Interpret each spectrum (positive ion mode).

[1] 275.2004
- Vs, above 50% of base peak: 131.0856 [C10H11+] 173.1317 [C13H17+]
- S, 20-50%: 79.0546 [C6H7+] 81.0696 [C6H9+] 91.0536 [C7H7+] 93.0701 [C7H9+] 95.0845 [C7H11+] 105.0686 [C8H9+] 107.0856 [C8H11+] 119.0856 [C9H11+] 123.0787 [C8H11O+] 133.0987 135.0787 [C9H11O+] 143.0841 [C11H11+] 145.1007 [C11H13+] 147.1152 [C11H15+] 149.1316 [C11H17+] 175.1478 [C13H19+] 191.1431 [C13H19O+ (C5H8O lost)] 231.1507
- M, 5-20%: 109.0638 [C7H9O+] 109.0999 [C8H13+] 117.0681 [C9H9+] 121.0635 [C8H9O+] 137.0962 [C9H13O+] 159.1157 [C12H15+] 209.1526 [C13H21O2+ (C5H6 lost)] 221.1540 [C14H21O2+ (C4H6 lost)]
Assignment: The ion is best explained as C18H27O2+. Observed at 255 s.

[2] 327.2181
- Vs, above 50% of base peak: 123.0807 [C8H11O+] 291.1965 [C18H27O3+ (2 H2O lost)]
- S, 20-50%: 79.0522 [C6H7+] 81.0701 [C6H9+] 91.0551 [C7H7+] 93.0693 [C7H9+] 95.0477 [C6H7O+] 95.0848 [C7H11+] 97.0641 [C6H9O+] 105.0705 [C8H9+] 107.0850 [C8H11+] 109.0637 [C7H9O+] 109.1014 [C8H13+] 113.0595 [C6H9O2+] 119.0854 [C9H11+] 121.0643 [C8H9O+] 121.1002 [C9H13+] 131.0858 [C10H11+] 133.1011 [C10H13+] 135.0812 [C9H11O+] 137.0954 [C9H13O+] 141.0903 [C8H13O2+] 145.1007 [C11H13+] 147.1170 [C11H15+] 149.0962 [C10H13O+] 159.1173 [C12H15+] 163.1119 [C11H15O+] 273.1848 [C18H25O2+ (3 H2O lost)]
Assignment: Ion formula C18H31O5+; adduct and structure open. Estimated probability 1.00. Observed at 261 s.

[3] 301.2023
- Vs, above 50% of base peak: 81.0692 [C6H9+] 95.0855 [C7H11+] 109.1009 [C8H13+] 201.1641 [C15H21+]
- S, 20-50%: 91.0542 [C7H7+] 93.0702 [C7H9+] 119.0853 [C9H11+] 121.1002 [C9H13+] 123.1165 [C9H15+] 133.0993 [C10H13+] 135.1169 [C10H15+] 137.0959 [C9H13O+] 145.1012 [C11H13+] 219.1754 [C15H23O+ (CH6O4 lost)]
- M, 5-20%: 67.0537 [C5H7+] 107.0480 [C7H7O+] 107.0842 [C8H11+] 119.0491 [C8H7O+] 131.0862 [C10H11+] 149.0966 [C10H13O+] 151.1129 [C10H15O+] 159.1181 [C12H15+] 161.0955 [C11H13O+] 163.1130 [C11H15O+] 202.1685 203.1814 213.0906 237.1851 [C15H25O2+ (CH2O2 + H2O lost)]
Assignment: Likely formula C16H28O5 ([M+H]+, ion C16H29O5+). Estimated probability 0.98. Observed at 293 s.

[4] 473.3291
- Vs, above 50% of base peak: 177.1642 [C13H21+]
- S, 20-50%: 145.1021 [C11H13+] 173.1328 [C13H17+] 175.1486 [C13H19+] 187.1489 [C14H19+] 189.1637 [C14H21+] 473.3273 [precursor]
- M, 5-20%: 95.0854 [C7H11+] 105.0695 [C8H9+] 107.0857 [C8H11+] 109.1007 [C8H13+] 119.0854 [C9H11+] 121.1008 [C9H13+] 133.1006 [C10H13+] 135.1172 [C10H15+] 147.1175 [C11H15+] 149.1326 [C11H17+] 159.1172 [C12H15+] 161.1330 [C12H17+] 163.1486 [C12H19+] 178.1681 185.1338 [C14H17+] 199.1485 [C15H19+] 201.1635 [C15H21+] 203.1443 [C14H19O+] 203.1803 [C15H23+] 205.1592 [C14H21O+] 455.3195
Assignment: Ion formula C29H45O5+; adduct and structure open. Estimated probability 0.95. Observed at 300 s.

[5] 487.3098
- Vs, above 50% of base peak: 119.0855 [C9H11+] 159.1178 [C12H15+] 161.1328 [C12H17+] 171.1156 [C13H15+] 173.1320 [C13H17+] 187.1485 [C14H19+]
- S, 20-50%: 109.1010 [C8H13+] 121.1010 [C9H13+] 133.1006 [C10H13+] 135.1162 [C10H15+] 145.1019 [C11H13+] 147.1189 149.1309 [C11H17+] 163.1127 [C11H15O+] 175.1479 [C13H19+] 185.1327 [C14H17+] 189.1645 [C14H21+] 191.1437 [C13H19O+] 199.1479 [C15H19+] 201.1634 [C15H21+] 203.1416 [C14H19O+] 213.1635 [C16H21+] 217.1594 [C15H21O+] 219.1377 [C14H19O2+] 231.1388 [C15H19O2+] 485.2574 485.3234 487.3049 [precursor]
Assignment: Ion formula C29H43O6+; adduct and structure open. Estimated probability 1.00. Observed at 311 s.

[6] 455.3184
- Vs, above 50% of base peak: 119.0846 [C9H11+] 145.1020 [C11H13+] 147.1174 [C11H15+] 159.1181 [C12H15+] 161.1329 [C12H17+] 173.1337 [C13H17+] 175.1480 [C13H19+] 185.1336 [C14H17+] 187.1488 [C14H19+] 191.1446 [C13H19O+]
- S, 20-50%: 107.0849 [C8H11+] 109.1012 [C8H13+] 121.1020 [C9H13+] 131.0862 [C10H11+] 133.1008 [C10H13+] 135.1176 [C10H15+] 149.1307 [C11H17+] 157.1001 [C12H13+] 158.1177 163.1466 [C12H19+] 171.1169 [C13H15+] 177.1654 189.1264 [C13H17O+] 189.1643 [C14H21+] 199.1477 [C15H19+] 201.1627 [C15H21+] 203.1418 [C14H19O+] 205.1599 [C14H21O+]
Assignment: Ion formula C29H43O4+; adduct and structure open. Estimated probability 0.99. Observed at 314 s.

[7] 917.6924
- Vs, above 50% of base peak: 177.1648 [C13H21+] 441.3393 [C29H45O3+]
- S, 20-50%: 442.3429
- M, 5-20%: 121.0997 [C9H13+] 149.1336 [C11H17+] 175.1492 [C13H19+] 178.1673 189.1643 [C14H21+] 191.1777 [C14H23+] 203.1796 [C15H23+] 265.1822 377.3258 [C21H45O5+] 395.3327 [C28H43O+] 915.5623
- W, below 5%: 109.0999 145.1012 161.1326 [C12H17+] 190.1676 201.1638 [C15H21+] 204.1826 237.1497 277.2162 413.3438 424.3389 441.2762 [C31H37O2+] 443.3463 459.3493 [C29H47O4+] 914.5610
Assignment: Ion formula C58H93O8+; adduct and structure open. Estimated probability 0.94. Observed at 340 s.

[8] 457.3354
- Vs, above 50% of base peak: 119.0860 [C9H11+] 121.1014 [C9H13+] 133.1017 [C10H13+] 173.1331 [C13H17+] 175.1490 [C13H19+] 177.1648 [C13H21+] 187.1489 [C14H19+] 189.1652 [C14H21+]
- S, 20-50%: 95.0859 [C7H11+] 105.0703 [C8H9+] 107.0855 [C8H11+] 109.1012 [C8H13+] 135.0806 [C9H11O+] 135.1168 [C10H15+] 145.1019 [C11H13+] 147.1174 [C11H15+] 149.1325 [C11H17+] 159.1174 [C12H15+] 161.1335 [C12H17+] 163.1487 [C12H19+] 185.1338 [C14H17+] 199.1486 [C15H19+] 201.1649 [C15H21+] 205.1592 [C14H21O+] 217.1614 457.3337 [precursor]
- M, 5-20%: 93.0695 [C7H9+] 439.3258
Assignment: Ion formula C29H45O4+; adduct and structure open. Estimated probability 1.00. Observed at 353 s.
Candidates for C29H44O4 [M+H]+, with the chance of each: 30-Norhederagenin, C=C1CCC2(C(=O)O)CCC3(C)C(=CCC4C5(C)CCC(O)C(C)(CO)C5CCC43C)C2C1: 5%; CC(C)=CCCC1=C2C(CC3(C)C2CC(O)C2C4(C)CCC(O)C(C)C4CCC23C)OC1=O: 5%; none of these: 90%

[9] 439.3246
- Vs, above 50% of base peak: 177.1649 [C13H21+]
- S, 20-50%: 95.0855 [C7H11+] 107.0859 [C8H11+] 119.0852 [C9H11+] 121.1018 [C9H13+] 133.1016 [C10H13+] 135.1174 [C10H15+] 147.1172 [C11H15+] 149.1329 [C11H17+] 161.1327 [C12H17+] 175.1496 [C13H19+] 189.1646 [C14H21+] 201.1641 [C15H21+]
- M, 5-20%: 109.1015 [C8H13+] 123.1182 [C9H15+] 145.1000 [C11H13+] 157.1017 [C12H13+] 159.1183 163.1486 [C12H19+] 173.1327 [C13H17+] 178.1684 187.1500 203.1441 [C14H19O+] 203.1815 217.1612 219.1758 [C15H23O+] 395.3342 [C28H43O+ (CO2 lost)] 437.1954
Assignment: Ion formula C29H43O3+; adduct and structure open. Estimated probability 1.00. Observed at 353 s.

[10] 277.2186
- Vs, above 50% of base peak: 79.0540 [C6H7+] 91.0533 [C7H7+] 93.0702 [C7H9+] 107.0857 [C8H11+] 121.1014 [C9H13+]
- S, 20-50%: 81.0687 [C6H9+] 95.0863 [C7H11+] 105.0696 [C8H9+] 119.0867 [C9H11+] 135.1171 [C10H15+] 137.0599 [C8H9O2+]
- M, 5-20%: 67.0550 [C5H7+] 77.0380 [C6H5+] 94.0753 105.0461 109.0654 [C7H9O+] 125.0598 [C7H9O2+] 129.0688 [C10H9+] 131.0853 [C10H11+] 133.1028 136.1207 143.0827 145.1013 [C11H13+] 147.1163 [C11H15+] 149.1331 [C11H17+] 159.1183 161.1342 277.2181 [precursor]
Assignment: Ion formula C18H29O2+; adduct and structure open. Class: Fatty Acyls. Estimated probability 1.00. Observed at 367 s.

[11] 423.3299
- Vs, above 50% of base peak: 145.1021 [C11H13+] 159.1174 [C12H15+] 173.1332 [C13H17+] 177.1660
- S, 20-50%: 95.0858 [C7H11+] 107.0852 [C8H11+] 109.1007 [C8H13+] 119.0858 [C9H11+] 121.1005 [C9H13+] 131.0856 [C10H11+] 133.1024 [C10H13+] 147.1173 [C11H15+] 149.1327 [C11H17+] 161.1342 175.1491 [C13H19+] 187.1493 [C14H19+] 189.1653 [C14H21+] 199.1492 [C15H19+] 201.1655 203.1807 [C15H23+] 252.2715
- M, 5-20%: 105.0692 [C8H9+] 123.1176 [C9H15+] 135.1173 [C10H15+] 163.1493 [C12H19+] 213.1665 233.1562 423.3340
Assignment: Ion formula C29H43O2+; adduct and structure open. Estimated probability 1.00. Observed at 373 s.

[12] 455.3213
- Vs, above 50% of base peak: 105.0705 [C8H9+] 107.0854 [C8H11+] 119.0865 [C9H11+] 121.1012 [C9H13+] 133.1018 [C10H13+] 145.1024 [C11H13+] 147.1187 149.1341 159.1173 [C12H15+] 161.1334 [C12H17+] 163.1502 171.1183 [C13H15+] 173.1332 [C13H17+] 175.1494 [C13H19+] 183.1187 185.1333 [C14H17+] 187.1495 [C14H19+] 189.1651 [C14H21+] 201.1651 [C15H21+] 203.1453 233.1544 [C15H21O2+] 437.3120
- S, 20-50%: 109.1021 [C8H13+] 135.1171 [C10H15+] 191.1445 [C13H19O+] 197.1335 [C15H17+] 199.1495 [C15H19+] 203.1800 [C15H23+]
Assignment: Ion formula C29H43O4+; adduct and structure open. Estimated probability 0.99. Observed at 415 s.

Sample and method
Organism or sample type: Ceratotherium simum simum
Instrument: maXis
Preparation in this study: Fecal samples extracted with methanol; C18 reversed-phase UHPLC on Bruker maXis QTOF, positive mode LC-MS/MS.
Material: feces
Method: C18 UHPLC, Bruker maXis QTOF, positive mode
Extract: methanol
Data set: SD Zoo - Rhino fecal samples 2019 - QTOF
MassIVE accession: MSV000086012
